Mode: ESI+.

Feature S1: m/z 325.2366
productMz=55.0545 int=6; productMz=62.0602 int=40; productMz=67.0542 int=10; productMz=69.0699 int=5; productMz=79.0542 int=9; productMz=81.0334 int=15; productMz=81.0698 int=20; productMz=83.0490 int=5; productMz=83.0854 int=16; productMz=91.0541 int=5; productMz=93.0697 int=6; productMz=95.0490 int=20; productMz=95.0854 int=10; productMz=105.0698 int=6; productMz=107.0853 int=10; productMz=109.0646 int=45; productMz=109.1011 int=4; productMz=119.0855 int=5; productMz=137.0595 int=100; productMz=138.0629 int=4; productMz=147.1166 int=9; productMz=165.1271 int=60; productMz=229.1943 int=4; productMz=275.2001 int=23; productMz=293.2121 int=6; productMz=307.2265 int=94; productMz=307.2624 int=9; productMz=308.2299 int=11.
Likely formula C19H32O4 ([M+H]+, ion C19H33O4+). Retention time: 396 s.
Assigned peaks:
- 307.2265 C19H31O3+
- 275.2001 C18H27O2+
- 165.1271 C11H17O+
- 147.1166 C11H15+
- 137.0595 C8H9O2+
- 119.0855 C9H11+
- 109.1011 C8H13+
- 109.0646 C7H9O+
- 107.0853 C8H11+
- 105.0698 C8H9+
- 95.0854 C7H11+
- 95.0490 C6H7O+
- 93.0697 C7H9+
- 91.0541 C7H7+
- 83.0854 C6H11+
- 83.0490 C5H7O+
- 81.0698 C6H9+
- 81.0334 C5H5O+
- 79.0542 C6H7+
- 69.0699 C5H9+
- 67.0542 C5H7+
- 55.0545 C4H7+

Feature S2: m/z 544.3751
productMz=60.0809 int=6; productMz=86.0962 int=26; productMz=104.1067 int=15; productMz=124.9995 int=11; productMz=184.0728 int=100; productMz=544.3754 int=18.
Ion formula C29H55NO6P+; adduct and structure open. Retention time: 397 s.
Chance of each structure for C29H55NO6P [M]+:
- 0.11 CC1CC=CCCC=CCCCCCCCCCCCCC(OP(=O)(O)OCC[N+](C)(C)C)CC(=O)O1
- 0.89 other
Assigned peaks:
- 544.3754 precursor
- 184.0728 C5H15NO4P+
- 124.9995 C2H6O4P+
- 104.1067 C5H14NO+
- 86.0962 C5H12N+
- 60.0809 C3H10N+

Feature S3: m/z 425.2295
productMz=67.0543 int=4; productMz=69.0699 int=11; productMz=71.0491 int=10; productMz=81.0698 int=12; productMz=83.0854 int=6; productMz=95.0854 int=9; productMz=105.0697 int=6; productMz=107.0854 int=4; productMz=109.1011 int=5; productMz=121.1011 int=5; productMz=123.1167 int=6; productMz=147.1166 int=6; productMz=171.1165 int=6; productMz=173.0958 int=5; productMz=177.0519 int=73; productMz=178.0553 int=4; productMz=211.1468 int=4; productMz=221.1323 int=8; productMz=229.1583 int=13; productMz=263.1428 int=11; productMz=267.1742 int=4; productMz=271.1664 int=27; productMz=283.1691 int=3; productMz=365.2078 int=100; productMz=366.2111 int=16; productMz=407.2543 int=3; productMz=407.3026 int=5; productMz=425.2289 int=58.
Likely formula C24H34O5 ([M+Na]+, ion C24H34NaO5+). Retention time: 398 s.
Assigned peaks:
- 425.2289 precursor
- 365.2078 C22H30NaO3+
- 271.1664 C16H24NaO2+
- 267.1742 C19H23O+
- 229.1583 C16H21O+
- 221.1323 C17H17+
- 177.0519 C8H10NaO3+
- 173.0958 C12H13O+
- 171.1165 C13H15+
- 147.1166 C11H15+
- 123.1167 C9H15+
- 121.1011 C9H13+
- 109.1011 C8H13+
- 107.0854 C8H11+
- 105.0697 C8H9+
- 95.0854 C7H11+
- 83.0854 C6H11+
- 81.0698 C6H9+
- 71.0491 C4H7O+
- 69.0699 C5H9+

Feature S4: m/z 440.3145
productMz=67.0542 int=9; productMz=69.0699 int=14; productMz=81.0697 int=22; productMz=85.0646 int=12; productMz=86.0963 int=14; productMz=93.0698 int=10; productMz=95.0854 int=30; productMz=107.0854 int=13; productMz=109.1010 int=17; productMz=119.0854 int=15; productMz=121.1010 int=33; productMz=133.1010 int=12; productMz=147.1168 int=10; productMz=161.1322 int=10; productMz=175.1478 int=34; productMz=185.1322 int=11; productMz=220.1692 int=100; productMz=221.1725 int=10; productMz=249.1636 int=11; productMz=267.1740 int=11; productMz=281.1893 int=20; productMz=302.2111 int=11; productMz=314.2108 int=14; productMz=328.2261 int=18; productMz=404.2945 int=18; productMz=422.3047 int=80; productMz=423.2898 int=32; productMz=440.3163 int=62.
Ion formula C28H42NO3+; adduct and structure open. Retention time: 398 s.
Assigned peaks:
- 440.3163 precursor
- 423.2898 C28H39O3+
- 422.3047 C28H40NO2+
- 404.2945 C28H38NO+
- 328.2261 C21H30NO2+
- 314.2108 C20H28NO2+
- 302.2111 C19H28NO2+
- 281.1893 C20H25O+
- 267.1740 C19H23O+
- 249.1636 C19H21+
- 220.1692 C14H22NO+
- 185.1322 C14H17+
- 175.1478 C13H19+
- 161.1322 C12H17+
- 147.1168 C11H15+
- 133.1010 C10H13+
- 121.1010 C9H13+
- 119.0854 C9H11+
- 109.1010 C8H13+
- 107.0854 C8H11+
- 95.0854 C7H11+
- 93.0698 C7H9+
- 86.0963 C5H12N+
- 85.0646 C5H9O+
- 81.0697 C6H9+
- 69.0699 C5H9+
- 67.0542 C5H7+

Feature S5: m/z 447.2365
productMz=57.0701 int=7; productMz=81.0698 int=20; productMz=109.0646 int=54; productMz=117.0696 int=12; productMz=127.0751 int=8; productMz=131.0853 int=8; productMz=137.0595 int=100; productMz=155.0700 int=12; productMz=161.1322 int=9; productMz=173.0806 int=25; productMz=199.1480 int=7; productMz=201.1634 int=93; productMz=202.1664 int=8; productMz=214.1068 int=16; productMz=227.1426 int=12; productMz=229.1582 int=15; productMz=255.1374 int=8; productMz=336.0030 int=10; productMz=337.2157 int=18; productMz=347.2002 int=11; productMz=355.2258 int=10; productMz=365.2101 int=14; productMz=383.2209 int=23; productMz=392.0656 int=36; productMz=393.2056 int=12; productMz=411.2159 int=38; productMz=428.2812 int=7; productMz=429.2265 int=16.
Ion formula C25H35O7+; adduct and structure open. Retention time: 400 s.
Assigned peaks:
- 429.2265 C25H33O6+
- 411.2159 C25H31O5+
- 393.2056 C25H29O4+
- 383.2209 C24H31O4+
- 365.2101 C24H29O3+
- 355.2258 C23H31O3+
- 347.2002 C24H27O2+
- 337.2157 C23H29O2+
- 255.1374 C17H19O2+
- 229.1582 C16H21O+
- 227.1426 C16H19O+
- 201.1634 C15H21+
- 199.1480 C15H19+
- 173.0806 C8H13O4+
- 161.1322 C12H17+
- 155.0700 C8H11O3+
- 137.0595 C8H9O2+
- 131.0853 C10H11+
- 127.0751 C7H11O2+
- 117.0696 C9H9+
- 109.0646 C7H9O+
- 81.0698 C6H9+
- 57.0701 C4H9+

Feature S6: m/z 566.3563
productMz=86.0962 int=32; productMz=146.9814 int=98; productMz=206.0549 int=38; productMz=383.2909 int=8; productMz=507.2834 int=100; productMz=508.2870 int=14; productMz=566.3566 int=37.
Ion formula C29H54NNaO6P+; adduct and structure open. This ion alone may not settle the call. Retention time: 400 s.
Assigned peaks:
- 566.3566 precursor
- 507.2834 C26H45NaO6P+
- 206.0549 C5H14NNaO4P+
- 146.9814 C2H5NaO4P+
- 86.0962 C5H12N+

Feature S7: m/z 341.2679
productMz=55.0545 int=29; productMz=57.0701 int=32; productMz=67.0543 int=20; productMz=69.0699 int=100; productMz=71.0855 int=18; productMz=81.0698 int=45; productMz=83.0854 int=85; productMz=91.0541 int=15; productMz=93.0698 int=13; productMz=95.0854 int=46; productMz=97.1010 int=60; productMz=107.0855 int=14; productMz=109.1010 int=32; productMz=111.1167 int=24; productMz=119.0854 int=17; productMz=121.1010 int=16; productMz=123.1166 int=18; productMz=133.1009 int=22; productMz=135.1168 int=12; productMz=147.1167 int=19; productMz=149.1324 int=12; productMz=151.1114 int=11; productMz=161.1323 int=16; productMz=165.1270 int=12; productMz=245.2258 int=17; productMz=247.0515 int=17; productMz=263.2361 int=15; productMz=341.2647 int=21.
Ion formula C20H37O4+; adduct and structure open. Retention time: 405 s.
Assigned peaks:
- 341.2647 precursor
- 263.2361 C18H31O+
- 245.2258 C18H29+
- 165.1270 C11H17O+
- 161.1323 C12H17+
- 151.1114 C10H15O+
- 149.1324 C11H17+
- 147.1167 C11H15+
- 135.1168 C10H15+
- 133.1009 C10H13+
- 123.1166 C9H15+
- 121.1010 C9H13+
- 119.0854 C9H11+
- 111.1167 C8H15+
- 109.1010 C8H13+
- 107.0855 C8H11+
- 97.1010 C7H13+
- 95.0854 C7H11+
- 93.0698 C7H9+
- 91.0541 C7H7+
- 83.0854 C6H11+
- 81.0698 C6H9+
- 71.0855 C5H11+
- 69.0699 C5H9+
- 67.0543 C5H7+
- 57.0701 C4H9+
- 55.0545 C4H7+

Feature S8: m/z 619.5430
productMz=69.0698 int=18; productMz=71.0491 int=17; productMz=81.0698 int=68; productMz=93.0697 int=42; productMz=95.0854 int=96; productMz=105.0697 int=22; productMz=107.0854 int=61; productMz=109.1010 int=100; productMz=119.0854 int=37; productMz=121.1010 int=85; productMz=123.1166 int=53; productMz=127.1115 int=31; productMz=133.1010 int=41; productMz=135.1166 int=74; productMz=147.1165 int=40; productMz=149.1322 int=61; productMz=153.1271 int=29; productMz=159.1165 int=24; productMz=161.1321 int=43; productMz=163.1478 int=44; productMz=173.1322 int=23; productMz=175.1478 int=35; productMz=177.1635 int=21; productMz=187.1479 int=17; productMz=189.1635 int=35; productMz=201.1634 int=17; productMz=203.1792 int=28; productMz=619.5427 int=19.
The ion is best explained as C43H71O2+. Retention time: 407 s.
Assigned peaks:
- 619.5427 precursor
- 203.1792 C15H23+
- 201.1634 C15H21+
- 189.1635 C14H21+
- 187.1479 C14H19+
- 177.1635 C13H21+
- 175.1478 C13H19+
- 173.1322 C13H17+
- 163.1478 C12H19+
- 161.1321 C12H17+
- 159.1165 C12H15+
- 153.1271 C10H17O+
- 149.1322 C11H17+
- 147.1165 C11H15+
- 135.1166 C10H15+
- 133.1010 C10H13+
- 127.1115 C8H15O+
- 123.1166 C9H15+
- 121.1010 C9H13+
- 119.0854 C9H11+
- 109.1010 C8H13+
- 107.0854 C8H11+
- 105.0697 C8H9+
- 95.0854 C7H11+
- 93.0697 C7H9+
- 81.0698 C6H9+
- 71.0491 C4H7O+
- 69.0698 C5H9+

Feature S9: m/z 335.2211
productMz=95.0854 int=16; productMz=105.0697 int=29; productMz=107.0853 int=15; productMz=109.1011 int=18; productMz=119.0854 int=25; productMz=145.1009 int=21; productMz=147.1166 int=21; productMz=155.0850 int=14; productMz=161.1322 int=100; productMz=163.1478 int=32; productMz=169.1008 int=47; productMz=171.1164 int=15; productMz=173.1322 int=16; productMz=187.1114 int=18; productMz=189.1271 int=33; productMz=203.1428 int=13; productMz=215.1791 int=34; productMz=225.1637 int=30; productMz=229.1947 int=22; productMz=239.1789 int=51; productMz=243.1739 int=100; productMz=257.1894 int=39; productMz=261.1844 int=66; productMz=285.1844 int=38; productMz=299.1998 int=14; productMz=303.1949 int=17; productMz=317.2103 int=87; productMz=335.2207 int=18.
Ion formula C20H31O4+; adduct and structure open. Retention time: 411 s.
Assigned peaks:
- 335.2207 precursor
- 317.2103 C20H29O3+
- 303.1949 C19H27O3+
- 299.1998 C20H27O2+
- 285.1844 C19H25O2+
- 261.1844 C17H25O2+
- 257.1894 C18H25O+
- 243.1739 C17H23O+
- 239.1789 C18H23+
- 229.1947 C17H25+
- 225.1637 C17H21+
- 215.1791 C16H23+
- 203.1428 C14H19O+
- 189.1271 C13H17O+
- 187.1114 C13H15O+
- 173.1322 C13H17+
- 171.1164 C13H15+
- 169.1008 C13H13+
- 163.1478 C12H19+
- 161.1322 C12H17+
- 155.0850 C12H11+
- 147.1166 C11H15+
- 145.1009 C11H13+
- 119.0854 C9H11+
- 109.1011 C8H13+
- 107.0853 C8H11+
- 105.0697 C8H9+
- 95.0854 C7H11+

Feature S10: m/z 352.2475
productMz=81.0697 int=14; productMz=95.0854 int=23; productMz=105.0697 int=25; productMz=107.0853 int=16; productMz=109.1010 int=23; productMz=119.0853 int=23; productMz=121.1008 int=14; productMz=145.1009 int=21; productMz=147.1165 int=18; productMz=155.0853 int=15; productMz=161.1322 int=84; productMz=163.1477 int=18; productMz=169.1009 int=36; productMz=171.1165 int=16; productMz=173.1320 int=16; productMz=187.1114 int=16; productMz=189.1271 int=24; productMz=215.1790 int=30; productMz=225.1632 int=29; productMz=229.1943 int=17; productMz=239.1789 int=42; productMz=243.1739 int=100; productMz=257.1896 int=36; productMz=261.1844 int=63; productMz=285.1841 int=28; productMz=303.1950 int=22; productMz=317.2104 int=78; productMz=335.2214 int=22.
Likely formula C20H30O4 ([M+NH4]+, ion C20H34NO4+). Retention time: 411 s.
Assigned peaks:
- 335.2214 C20H31O4+
- 317.2104 C20H29O3+
- 303.1950 C19H27O3+
- 285.1841 C19H25O2+
- 261.1844 C17H25O2+
- 257.1896 C18H25O+
- 243.1739 C17H23O+
- 239.1789 C18H23+
- 229.1943 C17H25+
- 225.1632 C17H21+
- 215.1790 C16H23+
- 189.1271 C13H17O+
- 187.1114 C13H15O+
- 173.1320 C13H17+
- 171.1165 C13H15+
- 169.1009 C13H13+
- 163.1477 C12H19+
- 161.1322 C12H17+
- 155.0853 C12H11+
- 147.1165 C11H15+
- 145.1009 C11H13+
- 121.1008 C9H13+
- 119.0853 C9H11+
- 109.1010 C8H13+
- 107.0853 C8H11+
- 105.0697 C8H9+
- 95.0854 C7H11+
- 81.0697 C6H9+

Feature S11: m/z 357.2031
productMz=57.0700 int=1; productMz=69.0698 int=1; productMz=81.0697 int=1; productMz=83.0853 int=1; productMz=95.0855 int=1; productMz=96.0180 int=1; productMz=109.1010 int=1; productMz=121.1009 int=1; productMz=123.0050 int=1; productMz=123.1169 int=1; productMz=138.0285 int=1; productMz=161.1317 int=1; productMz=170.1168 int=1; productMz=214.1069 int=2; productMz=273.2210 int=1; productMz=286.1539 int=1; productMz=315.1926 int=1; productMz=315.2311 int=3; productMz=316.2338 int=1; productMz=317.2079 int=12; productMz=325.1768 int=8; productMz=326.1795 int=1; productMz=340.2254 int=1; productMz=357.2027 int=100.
Likely formula C20H30O4 ([M+Na]+, ion C20H30NaO4+). Retention time: 412 s.
Chance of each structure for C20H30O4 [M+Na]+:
- 0.08 COC1CC(=O)C2(CC(=O)OC2C=C(C)CCC=C(C)C)CC1C
- 0.04 COC(=O)C1C(=O)CC(=O)CC1(C)CCC=C(C)CCC=C(C)C
- 0.88 other
Assigned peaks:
- 357.2027 precursor
- 325.1768 C19H26NaO3+
- 315.1926 C18H28NaO3+
- 273.2210 C19H29O+
- 161.1317 C12H17+
- 123.1169 C9H15+
- 123.0050 C4H4NaO3+
- 121.1009 C9H13+
- 109.1010 C8H13+
- 95.0855 C7H11+
- 83.0853 C6H11+
- 81.0697 C6H9+
- 69.0698 C5H9+
- 57.0700 C4H9+

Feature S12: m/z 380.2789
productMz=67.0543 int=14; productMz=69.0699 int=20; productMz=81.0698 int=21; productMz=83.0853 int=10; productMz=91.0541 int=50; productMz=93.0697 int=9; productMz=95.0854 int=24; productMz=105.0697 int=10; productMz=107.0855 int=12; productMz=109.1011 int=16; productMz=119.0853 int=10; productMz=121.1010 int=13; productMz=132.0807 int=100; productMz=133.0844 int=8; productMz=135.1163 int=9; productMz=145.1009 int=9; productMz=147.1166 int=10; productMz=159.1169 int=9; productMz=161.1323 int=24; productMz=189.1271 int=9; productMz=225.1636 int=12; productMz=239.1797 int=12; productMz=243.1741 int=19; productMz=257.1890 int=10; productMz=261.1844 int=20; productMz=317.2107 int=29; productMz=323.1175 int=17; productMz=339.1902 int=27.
Ion formula C22H38NO4+; adduct and structure open. Retention time: 412 s.
Assigned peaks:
- 317.2107 C20H29O3+
- 261.1844 C17H25O2+
- 189.1271 C13H17O+
- 161.1323 C12H17+
- 159.1169 C12H15+
- 147.1166 C11H15+
- 145.1009 C11H13+
- 135.1163 C10H15+
- 121.1010 C9H13+
- 119.0853 C9H11+
- 109.1011 C8H13+
- 107.0855 C8H11+
- 105.0697 C8H9+
- 95.0854 C7H11+
- 93.0697 C7H9+
- 91.0541 C7H7+
- 83.0853 C6H11+
- 81.0698 C6H9+
- 69.0699 C5H9+
- 67.0543 C5H7+

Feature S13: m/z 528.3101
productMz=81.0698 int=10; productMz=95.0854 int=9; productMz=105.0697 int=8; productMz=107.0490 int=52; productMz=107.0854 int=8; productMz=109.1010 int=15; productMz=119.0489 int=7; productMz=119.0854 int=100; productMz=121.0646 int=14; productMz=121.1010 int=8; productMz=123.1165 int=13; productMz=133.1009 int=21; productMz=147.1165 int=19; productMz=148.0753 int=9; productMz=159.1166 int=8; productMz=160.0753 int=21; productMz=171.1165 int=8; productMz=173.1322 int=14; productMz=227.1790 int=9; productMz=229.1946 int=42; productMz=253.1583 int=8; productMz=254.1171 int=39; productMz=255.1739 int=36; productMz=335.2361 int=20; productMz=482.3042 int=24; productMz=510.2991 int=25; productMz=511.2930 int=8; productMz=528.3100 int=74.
Ion formula C34H42NO4+; adduct and structure open. Retention time: 415 s.
Assigned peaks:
- 528.3100 precursor
- 510.2991 C34H40NO3+
- 482.3042 C33H40NO2+
- 335.2361 C24H31O+
- 255.1739 C18H23O+
- 254.1171 C16H16NO2+
- 253.1583 C18H21O+
- 229.1946 C17H25+
- 227.1790 C17H23+
- 173.1322 C13H17+
- 171.1165 C13H15+
- 160.0753 C10H10NO+
- 159.1166 C12H15+
- 148.0753 C9H10NO+
- 147.1165 C11H15+
- 133.1009 C10H13+
- 123.1165 C9H15+
- 121.1010 C9H13+
- 121.0646 C8H9O+
- 119.0854 C9H11+
- 119.0489 C8H7O+
- 109.1010 C8H13+
- 107.0854 C8H11+
- 107.0490 C7H7O+
- 105.0697 C8H9+
- 95.0854 C7H11+
- 81.0698 C6H9+

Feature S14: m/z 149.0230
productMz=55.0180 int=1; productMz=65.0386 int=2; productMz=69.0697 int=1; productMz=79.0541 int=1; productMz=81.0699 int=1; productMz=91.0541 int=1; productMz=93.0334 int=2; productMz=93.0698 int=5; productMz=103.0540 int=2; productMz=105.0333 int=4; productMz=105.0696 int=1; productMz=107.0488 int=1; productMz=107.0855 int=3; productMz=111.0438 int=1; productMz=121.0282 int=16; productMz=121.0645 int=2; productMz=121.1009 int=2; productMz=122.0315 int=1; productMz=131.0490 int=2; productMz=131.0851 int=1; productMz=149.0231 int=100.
Ion formula C8H5O3+; adduct and structure open. Retention time: 415 s.
Assigned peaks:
- 149.0231 precursor
- 121.0282 C7H5O2+
- 105.0333 C7H5O+
- 93.0334 C6H5O+
- 65.0386 C5H5+

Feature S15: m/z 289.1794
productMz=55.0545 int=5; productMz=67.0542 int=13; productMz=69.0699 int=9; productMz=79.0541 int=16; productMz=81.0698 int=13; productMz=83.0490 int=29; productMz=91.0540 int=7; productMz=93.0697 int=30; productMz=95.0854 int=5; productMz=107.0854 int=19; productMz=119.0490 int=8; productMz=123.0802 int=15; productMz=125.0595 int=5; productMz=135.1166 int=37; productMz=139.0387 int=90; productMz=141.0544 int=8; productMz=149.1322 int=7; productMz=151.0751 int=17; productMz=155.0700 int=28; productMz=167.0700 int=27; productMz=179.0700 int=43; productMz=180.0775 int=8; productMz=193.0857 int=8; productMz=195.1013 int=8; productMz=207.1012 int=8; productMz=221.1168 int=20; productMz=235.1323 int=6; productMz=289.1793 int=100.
Ion formula C18H25O3+; adduct and structure open. Retention time: 421 s.
Assigned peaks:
- 289.1793 precursor
- 235.1323 C14H19O3+
- 221.1168 C13H17O3+
- 207.1012 C12H15O3+
- 195.1013 C11H15O3+
- 193.0857 C11H13O3+
- 179.0700 C10H11O3+
- 167.0700 C9H11O3+
- 155.0700 C8H11O3+
- 151.0751 C9H11O2+
- 149.1322 C11H17+
- 141.0544 C7H9O3+
- 139.0387 C7H7O3+
- 135.1166 C10H15+
- 125.0595 C7H9O2+
- 123.0802 C8H11O+
- 119.0490 C8H7O+
- 107.0854 C8H11+
- 95.0854 C7H11+
- 93.0697 C7H9+
- 91.0540 C7H7+
- 83.0490 C5H7O+
- 81.0698 C6H9+
- 79.0541 C6H7+
- 69.0699 C5H9+
- 67.0542 C5H7+
- 55.0545 C4H7+

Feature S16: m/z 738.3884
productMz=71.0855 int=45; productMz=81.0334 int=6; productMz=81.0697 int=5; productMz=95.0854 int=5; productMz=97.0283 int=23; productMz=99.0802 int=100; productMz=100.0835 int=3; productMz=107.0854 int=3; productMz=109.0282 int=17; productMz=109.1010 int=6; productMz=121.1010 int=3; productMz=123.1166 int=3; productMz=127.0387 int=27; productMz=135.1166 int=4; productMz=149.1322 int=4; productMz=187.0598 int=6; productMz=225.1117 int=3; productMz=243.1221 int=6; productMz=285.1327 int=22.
Likely formula C34H56O16 ([M+NH4]+, ion C34H60NO16+). Retention time: 424 s.
Assigned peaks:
- 285.1327 C14H21O6+
- 243.1221 C12H19O5+
- 187.0598 C8H11O5+
- 127.0387 C6H7O3+
- 109.1010 C8H13+
- 109.0282 C6H5O2+
- 99.0802 C6H11O+
- 97.0283 C5H5O2+
- 95.0854 C7H11+
- 81.0697 C6H9+
- 81.0334 C5H5O+
- 71.0855 C5H11+

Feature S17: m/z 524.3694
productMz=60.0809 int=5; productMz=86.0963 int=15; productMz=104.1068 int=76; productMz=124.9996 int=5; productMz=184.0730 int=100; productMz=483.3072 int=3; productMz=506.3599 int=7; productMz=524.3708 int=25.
[M+H]+ of LPC 18:0, C26H54NO7P (rule-based lipid annotation). The spectrum gives chain length, not branching or attachment site. Retention time: 425 s.
Assigned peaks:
- 524.3708 precursor
- 506.3599 C26H53NO6P+
- 184.0730 C5H15NO4P+
- 124.9996 C2H6O4P+
- 104.1068 C5H14NO+
- 86.0963 C5H12N+
- 60.0809 C3H10N+

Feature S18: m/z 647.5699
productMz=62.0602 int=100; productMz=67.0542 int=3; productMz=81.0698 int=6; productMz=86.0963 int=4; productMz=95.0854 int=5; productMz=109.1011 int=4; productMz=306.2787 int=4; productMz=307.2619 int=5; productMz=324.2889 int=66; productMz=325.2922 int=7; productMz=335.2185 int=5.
Ion formula C40H75N2O4+; adduct and structure open. Retention time: 430 s.
Assigned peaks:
- 324.2889 C20H38NO2+
- 307.2619 C20H35O2+
- 306.2787 C20H36NO+
- 95.0854 C7H11+
- 86.0963 C5H12N+
- 81.0698 C6H9+
- 62.0602 C2H8NO+

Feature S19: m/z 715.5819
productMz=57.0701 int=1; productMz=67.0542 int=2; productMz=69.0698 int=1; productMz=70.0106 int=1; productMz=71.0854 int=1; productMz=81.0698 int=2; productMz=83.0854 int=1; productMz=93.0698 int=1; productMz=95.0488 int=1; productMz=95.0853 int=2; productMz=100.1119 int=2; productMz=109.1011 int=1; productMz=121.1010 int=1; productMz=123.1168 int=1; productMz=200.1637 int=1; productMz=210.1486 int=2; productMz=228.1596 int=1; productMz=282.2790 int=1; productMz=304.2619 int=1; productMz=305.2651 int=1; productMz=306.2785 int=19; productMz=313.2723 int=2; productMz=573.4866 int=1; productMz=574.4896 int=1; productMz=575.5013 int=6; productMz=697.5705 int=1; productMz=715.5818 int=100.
Best ion formula, uncertain: C40H79N2O8+. This ion alone may not settle the call. Retention time: 438 s.
Assigned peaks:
- 715.5818 precursor
- 697.5705 C40H77N2O7+
- 575.5013 C37H67O4+
- 313.2723 C19H37O3+
- 306.2785 C20H36NO+
- 304.2619 C20H34NO+
- 282.2790 C18H36NO+
- 228.1596 C12H22NO3+
- 210.1486 C12H20NO2+
- 109.1011 C8H13+
- 100.1119 C6H14N+
- 95.0853 C7H11+
- 95.0488 C6H7O+
- 83.0854 C6H11+
- 81.0698 C6H9+
- 71.0854 C5H11+
- 69.0698 C5H9+
- 67.0542 C5H7+
- 57.0701 C4H9+

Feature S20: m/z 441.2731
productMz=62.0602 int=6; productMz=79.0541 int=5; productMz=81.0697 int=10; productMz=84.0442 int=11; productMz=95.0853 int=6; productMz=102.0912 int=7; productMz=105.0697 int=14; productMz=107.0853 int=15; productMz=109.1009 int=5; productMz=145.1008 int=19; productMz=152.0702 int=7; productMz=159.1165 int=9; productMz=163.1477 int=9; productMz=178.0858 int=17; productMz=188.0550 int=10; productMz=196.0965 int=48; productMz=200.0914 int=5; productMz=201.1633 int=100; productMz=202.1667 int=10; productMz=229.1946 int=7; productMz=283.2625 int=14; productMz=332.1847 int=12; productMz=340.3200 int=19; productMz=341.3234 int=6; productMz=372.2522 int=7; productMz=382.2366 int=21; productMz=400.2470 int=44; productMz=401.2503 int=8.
Ion formula C26H37N2O4+; adduct and structure open. This ion alone may not settle the call. Retention time: 439 s.
Assigned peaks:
- 400.2470 C24H34NO4+
- 382.2366 C24H32NO3+
- 372.2522 C23H34NO3+
- 332.1847 C19H26NO4+
- 229.1946 C17H25+
- 201.1633 C15H21+
- 200.0914 C9H14NO4+
- 196.0965 C10H14NO3+
- 178.0858 C10H12NO2+
- 163.1477 C12H19+
- 159.1165 C12H15+
- 152.0702 C8H10NO2+
- 145.1008 C11H13+
- 109.1009 C8H13+
- 107.0853 C8H11+
- 105.0697 C8H9+
- 102.0912 C5H12NO+
- 95.0853 C7H11+
- 84.0442 C4H6NO+
- 81.0697 C6H9+
- 79.0541 C6H7+
- 62.0602 C2H8NO+

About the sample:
Instrument: Q Exactive
Method: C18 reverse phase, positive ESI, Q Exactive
Run type: pooled QC
Project: Chemical and Genetic Fungal Diversity
